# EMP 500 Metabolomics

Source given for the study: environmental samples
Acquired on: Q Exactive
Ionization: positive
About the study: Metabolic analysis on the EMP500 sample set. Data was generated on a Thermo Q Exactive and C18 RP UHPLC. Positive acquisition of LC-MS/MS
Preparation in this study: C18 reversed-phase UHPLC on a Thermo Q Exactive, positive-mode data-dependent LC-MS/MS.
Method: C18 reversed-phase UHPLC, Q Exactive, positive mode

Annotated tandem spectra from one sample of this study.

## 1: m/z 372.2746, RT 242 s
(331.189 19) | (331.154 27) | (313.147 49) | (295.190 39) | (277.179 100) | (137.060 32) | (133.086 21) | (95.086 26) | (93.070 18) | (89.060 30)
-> Likely formula C20H34O5 ([M+NH4]+, ion C20H38NO5+).
Fragment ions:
  93.070 = C7H9+
  95.086 = C7H11+
  137.060 = C8H9O2+
  277.179 = C17H25O3+ loss of C3H13NO2
  295.190 = C17H27O4+ loss of C3H11NO

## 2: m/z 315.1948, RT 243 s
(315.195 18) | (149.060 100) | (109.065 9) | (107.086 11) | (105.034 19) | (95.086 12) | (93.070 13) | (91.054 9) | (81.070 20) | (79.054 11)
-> The ion is C20H27O3+.
Fragment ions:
  79.054 = C6H7+
  81.070 = C6H9+
  91.054 = C7H7+
  93.070 = C7H9+
  95.086 = C7H11+
  105.034 = C7H5O+
  107.086 = C8H11+
  109.065 = C7H9O+
  149.060 = C9H9O2+
  315.195 = C20H27O3+ precursor

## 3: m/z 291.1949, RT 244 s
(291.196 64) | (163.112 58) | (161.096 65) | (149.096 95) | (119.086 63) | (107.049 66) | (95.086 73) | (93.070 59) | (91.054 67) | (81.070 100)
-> Level 3: related to FA 18:4, with +O -H2 (+13.9793 Da). That gives C18H26O3 ([M+H]+). Likely change: CH2 oxidized to a carbonyl. The link is tentative.
Fragment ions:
  81.070 = C6H9+
  91.054 = C7H7+
  93.070 = C7H9+
  95.086 = C7H11+
  107.049 = C7H7O+
  119.086 = C9H11+
  149.096 = C10H13O+
  161.096 = C11H13O+
  163.112 = C11H15O+
  291.196 = C18H27O3+ precursor

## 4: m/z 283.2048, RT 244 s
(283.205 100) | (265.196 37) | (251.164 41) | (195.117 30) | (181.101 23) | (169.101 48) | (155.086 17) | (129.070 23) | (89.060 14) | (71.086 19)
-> The ion is C20H27O+.
Fragment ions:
  71.086 = C5H11+
  129.070 = C10H9+
  155.086 = C12H11+
  169.101 = C13H13+
  181.101 = C14H13+
  195.117 = C15H15+ loss of C5H12O
  265.196 = C20H25+ loss of H2O
  283.205 = C20H27O+ precursor

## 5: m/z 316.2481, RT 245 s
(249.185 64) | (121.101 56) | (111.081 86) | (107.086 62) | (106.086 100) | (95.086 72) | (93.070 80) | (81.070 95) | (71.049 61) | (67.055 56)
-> The ion is C17H34NO4+.
Fragment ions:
  67.055 = C5H7+
  71.049 = C4H7O+
  81.070 = C6H9+
  93.070 = C7H9+
  95.086 = C7H11+
  107.086 = C8H11+
  111.081 = C7H11O+
  121.101 = C9H13+
  249.185 = C16H25O2+ loss of CH9NO2
